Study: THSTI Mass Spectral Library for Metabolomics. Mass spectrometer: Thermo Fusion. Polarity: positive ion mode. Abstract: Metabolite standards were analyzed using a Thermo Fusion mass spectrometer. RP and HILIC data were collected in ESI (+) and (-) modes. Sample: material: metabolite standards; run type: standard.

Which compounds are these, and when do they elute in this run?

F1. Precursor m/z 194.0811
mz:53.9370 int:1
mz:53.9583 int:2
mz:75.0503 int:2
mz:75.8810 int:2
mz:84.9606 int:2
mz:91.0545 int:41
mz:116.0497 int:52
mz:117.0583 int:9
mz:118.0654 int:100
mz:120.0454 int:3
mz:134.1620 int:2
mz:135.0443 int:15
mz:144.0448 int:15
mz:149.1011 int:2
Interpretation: Likely formula C10H11NO3 ([M+H]+, ion C10H12NO3+). Confidence 0.94. RT = 7.2 min.
Annotated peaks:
- 144.0448 C9H6NO+ loss of CH6O2
- 135.0443 C8H7O2+ loss of C2H5NO
- 118.0654 C8H8N+ loss of C2H4O3
- 116.0497 C8H6N+ loss of C2H6O3
- 91.0545 C7H7+

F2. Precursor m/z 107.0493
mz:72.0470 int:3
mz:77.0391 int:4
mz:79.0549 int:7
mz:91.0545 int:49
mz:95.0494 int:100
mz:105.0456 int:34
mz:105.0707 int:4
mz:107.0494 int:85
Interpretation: Composition C7H7O+; not identified further. Confidence 1.00. RT = 5.6 min.
Annotated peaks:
- 79.0549 C6H7+ loss of CO

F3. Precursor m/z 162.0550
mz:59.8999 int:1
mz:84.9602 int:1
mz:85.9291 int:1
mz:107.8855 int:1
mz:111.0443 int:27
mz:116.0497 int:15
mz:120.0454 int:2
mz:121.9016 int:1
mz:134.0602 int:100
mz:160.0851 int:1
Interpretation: Likely formula C9H7NO2 ([M+H]+, ion C9H8NO2+). Confidence 1.00. RT = 7.2 min.
Annotated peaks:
- 134.0602 C8H8NO+ loss of CO
- 116.0497 C8H6N+ loss of CH2O2

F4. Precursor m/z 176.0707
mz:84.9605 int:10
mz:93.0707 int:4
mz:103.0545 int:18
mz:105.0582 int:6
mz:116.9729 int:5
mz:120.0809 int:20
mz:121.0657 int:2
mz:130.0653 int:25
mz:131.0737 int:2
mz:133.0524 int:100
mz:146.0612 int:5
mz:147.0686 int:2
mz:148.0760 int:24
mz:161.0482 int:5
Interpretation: Likely formula C10H9NO2 ([M+H]+, ion C10H10NO2+). Confidence 0.91. RT = 5.9 min.
Annotated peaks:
- 148.0760 C9H10NO+ loss of CO
- 146.0612 C9H8NO+ loss of CH2O
- 133.0524 C8H7NO+•
- 130.0653 C9H8N+ loss of CH2O2
- 120.0809 C8H10N+ loss of C2O2
- 103.0545 C8H7+ loss of C2H3NO2
- 93.0707 C7H9+ loss of C3HNO2

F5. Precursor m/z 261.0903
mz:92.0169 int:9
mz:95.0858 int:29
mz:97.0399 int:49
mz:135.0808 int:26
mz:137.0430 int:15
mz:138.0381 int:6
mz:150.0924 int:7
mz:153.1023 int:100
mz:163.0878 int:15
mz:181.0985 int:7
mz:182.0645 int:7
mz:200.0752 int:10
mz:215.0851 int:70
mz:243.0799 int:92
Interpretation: Likely formula C10H16N2O4S ([M+H]+, ion C10H17N2O4S+). Class: Biotin and derivatives. Confidence 0.97. RT = 4.4 min.
Possible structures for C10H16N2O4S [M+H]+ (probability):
- Biotin sulfoxide, O=C(O)CCCCC1C2NC(=O)NC2C[S+]1[O-], p=0.46
- something else, p=0.54
Annotated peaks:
- 243.0799 C10H15N2O3S+ loss of H2O
- 215.0851 C9H15N2O2S+ loss of CH2O2
- 200.0752 C9H14NO2S+ loss of CH3NO2
- 182.0645 C9H12NOS+ loss of CH5NO3
- 181.0985 C9H13N2O2+ loss of CH4O2S
- 163.0878 C9H11N2O+ loss of CH6O3S
- 153.1023 C8H13N2O+
- 150.0924 C9H12NO+
- 138.0381 C7H8NS+
- 137.0430 C8H9S+
- 135.0808 C9H11O+
- 97.0399 C4H5N2O+
- 95.0858 C7H11+
- 92.0169 C2H6NOS+

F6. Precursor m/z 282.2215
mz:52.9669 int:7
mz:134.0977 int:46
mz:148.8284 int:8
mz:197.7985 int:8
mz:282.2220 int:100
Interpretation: Likely formula C20H27N ([M+H]+, ion C20H28N+). Confidence 0.90. RT = 1.5 min.
Annotated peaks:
- 282.2220 C20H28N+ precursor
- 134.0977 C9H12N+
